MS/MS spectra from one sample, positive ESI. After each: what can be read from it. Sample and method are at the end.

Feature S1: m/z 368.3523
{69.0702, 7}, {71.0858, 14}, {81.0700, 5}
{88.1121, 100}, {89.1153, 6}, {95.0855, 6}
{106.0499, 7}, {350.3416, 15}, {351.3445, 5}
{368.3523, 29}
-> Assigned ions: 350.3416 C23H44NO+, 88.1121 C5H14N+, 71.0858 C5H11+, 69.0702 C5H9+. Likely formula C23H45NO2 ([M+H]+, ion C23H46NO2+). tR 332 s.

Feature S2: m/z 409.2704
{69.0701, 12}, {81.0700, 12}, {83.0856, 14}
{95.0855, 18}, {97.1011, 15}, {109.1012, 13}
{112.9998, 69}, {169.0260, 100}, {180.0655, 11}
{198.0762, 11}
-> The ion is C25H38NaO3+. Another ion of the same compound would help confirm this. tR 326 s.

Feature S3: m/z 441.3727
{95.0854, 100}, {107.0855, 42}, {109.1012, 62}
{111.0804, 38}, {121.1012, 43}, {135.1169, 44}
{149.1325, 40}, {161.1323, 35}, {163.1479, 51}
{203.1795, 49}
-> Peaks explained: 163.1479 C12H19+, 109.1012 C8H13+, 95.0854 C7H11+. The ion is C30H49O2+. tR 335 s.

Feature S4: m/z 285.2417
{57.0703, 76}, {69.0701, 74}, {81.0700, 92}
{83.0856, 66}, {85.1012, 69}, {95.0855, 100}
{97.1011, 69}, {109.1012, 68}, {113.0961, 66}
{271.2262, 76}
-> Assigned ions: 95.0855 C7H11+, 81.0700 C6H9+, 57.0703 C4H9+. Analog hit: Methyl 12-hydroxyoctadecanoate | CCCCCCC(O)CCCCCCCCCCC(=O)OC | [M+H]+ | delta -30.0470 | -C2H6. So [M+H]+ of C17H32O3. The scaffold is a hypothesis. tR 337 s.

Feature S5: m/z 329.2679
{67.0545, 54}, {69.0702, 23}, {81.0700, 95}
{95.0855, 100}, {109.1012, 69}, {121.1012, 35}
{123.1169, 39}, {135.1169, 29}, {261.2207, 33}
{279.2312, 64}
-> Fragment formulas: 279.2312 C18H31O2+, 109.1012 C8H13+, 95.0855 C7H11+, 81.0700 C6H9+. Likely formula C19H36O4 ([M+H]+, ion C19H37O4+). tR 316 s.

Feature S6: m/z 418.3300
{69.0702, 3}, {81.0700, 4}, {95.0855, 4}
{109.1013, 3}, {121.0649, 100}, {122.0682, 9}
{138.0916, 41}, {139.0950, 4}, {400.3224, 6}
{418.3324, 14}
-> Fragments: 138.0916 C8H12NO+, 121.0649 C8H9O+. Likely formula C26H43NO3 ([M+H]+, ion C26H44NO3+). Likely class: Phenols. tR 315 s.

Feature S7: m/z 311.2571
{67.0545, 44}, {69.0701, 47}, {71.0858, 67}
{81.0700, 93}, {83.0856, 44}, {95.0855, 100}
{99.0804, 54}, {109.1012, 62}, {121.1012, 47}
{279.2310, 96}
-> Main product ions: 279.2310 C18H31O2+, 95.0855 C7H11+. The ion is C19H35O3+. Likely class: Fatty Acyls. tR 343 s.

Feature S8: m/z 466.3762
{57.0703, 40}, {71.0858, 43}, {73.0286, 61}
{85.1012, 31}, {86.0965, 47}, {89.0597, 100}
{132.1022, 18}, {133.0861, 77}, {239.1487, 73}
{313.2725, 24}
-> Assigned ions: 239.1487 C10H23O6+, 73.0286 C3H5O2+, 71.0858 C5H11+, 57.0703 C4H9+. The ion is C24H52NO7+. Likely class: Carboxylic acids and derivatives. tR 344 s.

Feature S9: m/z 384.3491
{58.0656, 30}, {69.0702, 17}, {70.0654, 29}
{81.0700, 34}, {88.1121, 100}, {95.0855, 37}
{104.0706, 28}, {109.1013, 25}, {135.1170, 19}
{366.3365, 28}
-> Assigned ions: 95.0855 C7H11+, 88.1121 C5H14N+. Likely formula C23H45NO3 ([M+H]+, ion C23H46NO3+). tR 317 s.

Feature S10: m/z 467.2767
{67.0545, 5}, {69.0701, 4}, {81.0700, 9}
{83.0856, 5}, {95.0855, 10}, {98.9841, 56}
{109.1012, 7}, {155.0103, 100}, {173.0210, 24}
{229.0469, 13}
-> Assigned ions: 155.0103 C3H8O5P+, 98.9841 H4O4P+. The ion is C22H44O8P+. Likely class: Glycerophospholipids. tR 320 s.

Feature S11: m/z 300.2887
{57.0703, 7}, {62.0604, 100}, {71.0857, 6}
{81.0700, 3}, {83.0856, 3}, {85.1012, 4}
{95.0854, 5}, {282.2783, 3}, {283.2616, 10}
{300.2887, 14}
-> Peaks explained: 283.2616 C18H35O2+, 62.0604 C2H8NO+, 57.0703 C4H9+. C18H37NO2, seen as [M+H]+. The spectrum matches Palmitoylethanolamide, CCCCCCCCCCCCCCCC(=O)NCCO (MSI level 2). Shorthand NAE 16:0. Chain isomers are possible. Class: Organic acids and derivatives / Carboximidic acids and derivatives. tR 335 s.

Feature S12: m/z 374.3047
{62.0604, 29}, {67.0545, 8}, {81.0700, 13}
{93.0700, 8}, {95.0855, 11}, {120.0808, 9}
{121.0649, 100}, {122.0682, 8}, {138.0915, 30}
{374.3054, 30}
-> Assigned ions: 138.0915 C8H12NO+, 121.0649 C8H9O+, 81.0700 C6H9+, 62.0604 C2H8NO+. The ion is C24H40NO2+. tR 337 s.

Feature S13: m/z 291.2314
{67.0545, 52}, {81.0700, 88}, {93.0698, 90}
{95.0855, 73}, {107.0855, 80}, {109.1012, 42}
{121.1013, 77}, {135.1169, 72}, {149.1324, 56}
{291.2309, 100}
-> The ion is C17H32NaO2+. Another ion of the same compound would help confirm this. tR 322 s.

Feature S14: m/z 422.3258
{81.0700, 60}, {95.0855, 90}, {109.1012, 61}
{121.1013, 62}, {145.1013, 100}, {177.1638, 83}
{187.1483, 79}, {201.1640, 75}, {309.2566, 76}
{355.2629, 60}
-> Fragment formulas: 177.1638 C13H21+, 145.1013 C11H13+, 95.0855 C7H11+. The ion is C25H44NO4+. tR 319 s.

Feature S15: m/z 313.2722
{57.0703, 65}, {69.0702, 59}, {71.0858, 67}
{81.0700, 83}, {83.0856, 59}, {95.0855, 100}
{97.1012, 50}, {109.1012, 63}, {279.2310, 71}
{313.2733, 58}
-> Peaks explained: 95.0855 C7H11+, 81.0700 C6H9+. The ion is C19H37O3+. tR 324 s.

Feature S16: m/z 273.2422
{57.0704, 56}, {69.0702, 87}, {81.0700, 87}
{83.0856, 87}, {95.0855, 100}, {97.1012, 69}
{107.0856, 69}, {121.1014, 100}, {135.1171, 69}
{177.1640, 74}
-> Main product ions: 95.0855 C7H11+, 83.0856 C6H11+, 81.0700 C6H9+, 69.0702 C5H9+. Likely formula C16H32O3 ([M+H]+, ion C16H33O3+). Likely class: Fatty Acyls. tR 312 s.

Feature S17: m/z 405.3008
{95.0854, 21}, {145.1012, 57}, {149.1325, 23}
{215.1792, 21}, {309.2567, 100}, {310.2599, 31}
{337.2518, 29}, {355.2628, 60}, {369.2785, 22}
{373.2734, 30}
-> C25H40O4, seen as [M+H]+. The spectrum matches methyl (3alpha)-3-hydroxy-12-oxocholan-24-oate, COC(=O)CCC(C)C1CCC2C3CCC4CC(O)CCC4(C)C3CC(=O)C12C (MSI level 2). No standard was run, so an isomer is possible. Class: Lipids and lipid-like molecules / Steroids and steroid derivatives. tR 317 s.

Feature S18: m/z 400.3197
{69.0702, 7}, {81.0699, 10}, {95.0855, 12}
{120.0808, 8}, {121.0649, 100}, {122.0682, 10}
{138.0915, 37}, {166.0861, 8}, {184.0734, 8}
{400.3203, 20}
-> Assigned ions: 138.0915 C8H12NO+, 121.0649 C8H9O+. C26H41NO2, [M+H]+: FA 18:2 amide of tyramine or an isomer (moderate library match). tR 340 s.

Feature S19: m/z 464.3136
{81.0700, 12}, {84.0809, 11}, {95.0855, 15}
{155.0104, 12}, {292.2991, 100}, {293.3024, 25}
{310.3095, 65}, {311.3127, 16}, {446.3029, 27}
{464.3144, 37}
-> Main product ions: 446.3029 C23H45NO5P+, 310.3095 C20H40NO+, 292.2991 C20H38N+, 155.0104 C3H8O5P+, 95.0855 C7H11+, 81.0700 C6H9+. Likely formula C23H46NO6P ([M+H]+, ion C23H47NO6P+). Likely class: Glycerophospholipids. tR 319 s.
Candidates for C23H46NO6P [M+H]+, with the chance of each: CCCCCC=CCC=CCCCCCCCCNCCOP(=O)(O)OCC(O)CO (in silico) (13%) | not listed (87%)

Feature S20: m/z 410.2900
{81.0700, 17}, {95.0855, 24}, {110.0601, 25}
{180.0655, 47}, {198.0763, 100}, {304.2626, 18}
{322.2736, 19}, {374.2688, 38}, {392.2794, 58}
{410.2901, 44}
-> Main product ions: 392.2794 C23H38NO4+, 374.2688 C23H36NO3+, 198.0763 C9H12NO4+, 180.0655 C9H10NO3+. The ion is C23H40NO5+. tR 315 s.

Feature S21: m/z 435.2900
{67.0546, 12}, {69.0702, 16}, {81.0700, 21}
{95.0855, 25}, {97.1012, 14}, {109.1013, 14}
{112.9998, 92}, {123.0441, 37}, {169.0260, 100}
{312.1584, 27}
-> Likely formula C22H43O6P ([M+H]+, ion C22H44O6P+). tR 334 s.
Candidates for C22H43O6P [M+H]+, with the chance of each: CCCCCCCCC=CCCCCCCC=COCC(O)COP(=O)(O)OC (in silico) (15%) | not listed (85%)

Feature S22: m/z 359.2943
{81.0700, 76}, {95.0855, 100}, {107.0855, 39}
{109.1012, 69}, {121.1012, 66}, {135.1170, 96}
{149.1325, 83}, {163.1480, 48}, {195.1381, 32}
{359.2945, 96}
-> Fragments: 149.1325 C11H17+, 135.1170 C10H15+, 95.0855 C7H11+. Neutral formula C24H40O3 ([M+H-H2O]+); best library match Lithocholic acid, SMILES C1CC2C3CCC4CC(O)CCC4(C)C3CCC2(C)C1C(C)CCC(=O)O. tR 326 s.

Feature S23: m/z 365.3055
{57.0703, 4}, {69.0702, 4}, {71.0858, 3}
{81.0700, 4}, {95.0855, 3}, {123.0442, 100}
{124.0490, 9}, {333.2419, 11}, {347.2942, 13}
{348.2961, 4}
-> Assigned ions: 347.2942 C23H39O2+, 123.0442 C7H7O2+. Likely formula C23H40O3 ([M+H]+, ion C23H41O3+). tR 332 s.

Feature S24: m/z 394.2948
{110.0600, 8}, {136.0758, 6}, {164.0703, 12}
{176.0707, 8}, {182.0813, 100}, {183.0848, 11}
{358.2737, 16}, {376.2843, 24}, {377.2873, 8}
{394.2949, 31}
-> The ion is C23H40NO4+. tR 321 s.

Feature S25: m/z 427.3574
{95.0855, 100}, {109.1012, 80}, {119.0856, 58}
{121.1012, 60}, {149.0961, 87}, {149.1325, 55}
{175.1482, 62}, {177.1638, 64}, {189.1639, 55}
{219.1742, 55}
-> Fragments: 177.1638 C13H21+, 175.1482 C13H19+, 149.0961 C10H13O+, 119.0856 C9H11+, 109.1012 C8H13+, 95.0855 C7H11+. The ion is C29H47O2+. tR 323 s.

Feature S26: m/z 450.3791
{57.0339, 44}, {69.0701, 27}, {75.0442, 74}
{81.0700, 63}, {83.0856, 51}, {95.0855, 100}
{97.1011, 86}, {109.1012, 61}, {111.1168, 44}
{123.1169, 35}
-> Fragments: 109.1012 C8H13+, 97.1011 C7H13+, 95.0855 C7H11+, 83.0856 C6H11+, 81.0700 C6H9+, 75.0442 C3H7O2+. Likely formula C24H48O6 ([M+NH4]+, ion C24H52NO6+). Likely class: Fatty Acyls. tR 330 s.

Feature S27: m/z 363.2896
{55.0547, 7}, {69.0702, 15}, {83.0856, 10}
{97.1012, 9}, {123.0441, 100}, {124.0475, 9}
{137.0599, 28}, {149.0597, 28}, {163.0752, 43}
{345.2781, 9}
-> Fragment formulas: 163.0752 C10H11O2+, 123.0441 C7H7O2+. The ion is C23H39O3+. tR 325 s.

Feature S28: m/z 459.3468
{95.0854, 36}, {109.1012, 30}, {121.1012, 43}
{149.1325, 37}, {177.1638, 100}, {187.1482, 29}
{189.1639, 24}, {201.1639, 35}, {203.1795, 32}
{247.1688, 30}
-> Peaks explained: 201.1639 C15H21+, 177.1638 C13H21+, 149.1325 C11H17+, 95.0854 C7H11+. Likely formula C29H46O4 ([M+H]+, ion C29H47O4+). Likely class: Prenol lipids. tR 322 s.

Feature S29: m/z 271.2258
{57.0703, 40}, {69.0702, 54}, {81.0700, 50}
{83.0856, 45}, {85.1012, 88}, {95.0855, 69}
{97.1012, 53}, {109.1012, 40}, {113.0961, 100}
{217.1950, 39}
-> Peaks explained: 113.0961 C7H13O+, 97.1012 C7H13+, 95.0855 C7H11+, 85.1012 C6H13+, 81.0700 C6H9+, 69.0702 C5H9+. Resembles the [M+H-H2O]+ spectrum of FA 18:1;O2 (m/z 297.2424); the precursor differs by -C2H2. Ion formula C16H31O3+. The scaffold is a hypothesis. tR 317 s.

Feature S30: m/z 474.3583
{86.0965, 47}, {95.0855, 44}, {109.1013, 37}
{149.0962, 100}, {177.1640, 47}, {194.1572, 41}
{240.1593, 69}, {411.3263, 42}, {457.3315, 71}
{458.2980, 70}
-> Fragments: 457.3315 C29H45O4+, 240.1593 C13H22NO3+, 177.1640 C13H21+, 149.0962 C10H13O+. The ion is C29H48NO4+. tR 318 s.

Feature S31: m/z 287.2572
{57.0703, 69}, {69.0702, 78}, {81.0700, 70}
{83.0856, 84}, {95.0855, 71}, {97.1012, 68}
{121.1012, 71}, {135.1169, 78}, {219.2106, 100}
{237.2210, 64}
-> Fragment formulas: 219.2106 C16H27+, 135.1169 C10H15+, 83.0856 C6H11+. Level 3: related to the [M+H]+ ion of 16-hydroxypalmitic acid, O=C(O)CCCCCCCCCCCCCCCO, with +CH2 (+14.0157 Da). Ion C17H35O3+, neutral C17H34O3. Reads as one more CH2 (methylated form or homolog). tR 335 s.

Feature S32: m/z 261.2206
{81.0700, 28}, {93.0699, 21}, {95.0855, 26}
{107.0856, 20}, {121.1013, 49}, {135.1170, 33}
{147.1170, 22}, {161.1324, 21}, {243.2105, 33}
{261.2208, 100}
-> Peaks explained: 243.2105 C18H27+, 135.1170 C10H15+. The ion is C18H29O+. tR 313 s.

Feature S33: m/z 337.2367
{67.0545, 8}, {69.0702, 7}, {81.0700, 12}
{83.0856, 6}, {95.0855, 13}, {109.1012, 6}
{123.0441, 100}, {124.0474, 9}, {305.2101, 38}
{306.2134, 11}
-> Likely formula C20H32O4 ([M+H]+, ion C20H33O4+). tR 320 s.
Candidates for C20H32O4 [M+H]+, with the chance of each: COC(=O)CCCCCCCCCCCCc1cc(O)cc(O)c1 (in silico) (12%) | not listed (88%)

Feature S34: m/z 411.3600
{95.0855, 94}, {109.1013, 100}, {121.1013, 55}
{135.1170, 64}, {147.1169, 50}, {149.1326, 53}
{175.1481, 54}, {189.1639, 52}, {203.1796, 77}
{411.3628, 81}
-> Main product ions: 109.1013 C8H13+, 95.0855 C7H11+. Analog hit: Beta-Boswellic acid | CC1CCC2(C)CCC3(C)C(=CCC4C5(C)CCC(O)C(C)(C(=O)O)C5CCC43C)C2C1C | [M+H-H2O]+ | delta -27.9949 | -CO. That gives C29H47O+. The link is tentative. tR 348 s.

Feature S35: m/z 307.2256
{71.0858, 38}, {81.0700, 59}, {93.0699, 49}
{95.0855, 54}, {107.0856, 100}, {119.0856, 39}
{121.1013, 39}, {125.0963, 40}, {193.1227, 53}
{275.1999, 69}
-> Main product ions: 275.1999 C18H27O2+, 107.0856 C8H11+, 95.0855 C7H11+, 81.0700 C6H9+. The ion is C19H31O3+. tR 311 s.
Candidates for C19H30O3 [M+H]+, with the chance of each: CCC=CCC1C(=O)C=CC1CCCCCCCC(=O)OC (10%) | not listed (90%)

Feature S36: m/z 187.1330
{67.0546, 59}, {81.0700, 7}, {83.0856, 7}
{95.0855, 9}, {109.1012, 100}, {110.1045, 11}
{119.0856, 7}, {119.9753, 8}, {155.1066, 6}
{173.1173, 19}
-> Peaks explained: 109.1012 C8H13+, 67.0546 C5H7+. Likely formula C10H18O3 ([M+H]+, ion C10H19O3+). tR 314 s.
Candidates for C10H18O3 [M+H]+, with the chance of each: Methyl 9-oxononanoate, COC(=O)CCCCCCCC=O (33%) | not listed (67%)

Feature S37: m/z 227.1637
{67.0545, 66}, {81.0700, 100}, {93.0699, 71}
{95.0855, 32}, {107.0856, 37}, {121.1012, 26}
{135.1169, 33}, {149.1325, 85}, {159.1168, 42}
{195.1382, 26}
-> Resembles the [M+H-H2O]+ spectrum of Dodecanedioic acid (O=C(O)CCCCCCCCCCC(=O)O, m/z 213.1485); the precursor differs by +CH2. That gives C13H23O3+. The formula is firmer than the structure. tR 322 s.

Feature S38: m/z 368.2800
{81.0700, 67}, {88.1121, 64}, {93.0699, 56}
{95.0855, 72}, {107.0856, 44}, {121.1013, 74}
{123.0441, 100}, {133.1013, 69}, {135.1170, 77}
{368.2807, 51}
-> Assigned ions: 135.1170 C10H15+, 133.1013 C10H13+, 123.0441 C7H7O2+, 95.0855 C7H11+, 88.1121 C5H14N+, 81.0700 C6H9+. The ion is C21H38NO4+. tR 324 s.

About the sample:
Species: Mus musculus
Instrument: Q Exactive
Study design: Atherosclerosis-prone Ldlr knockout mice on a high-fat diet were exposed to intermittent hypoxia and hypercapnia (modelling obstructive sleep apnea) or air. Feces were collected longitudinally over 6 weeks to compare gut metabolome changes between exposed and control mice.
Sample: health: healthy; medium: high-fat diet; genotype: Ldlr knockout; method: RPLC positive mode Q Exactive; material: feces; treatment: air (control); time: age 10 weeks
Data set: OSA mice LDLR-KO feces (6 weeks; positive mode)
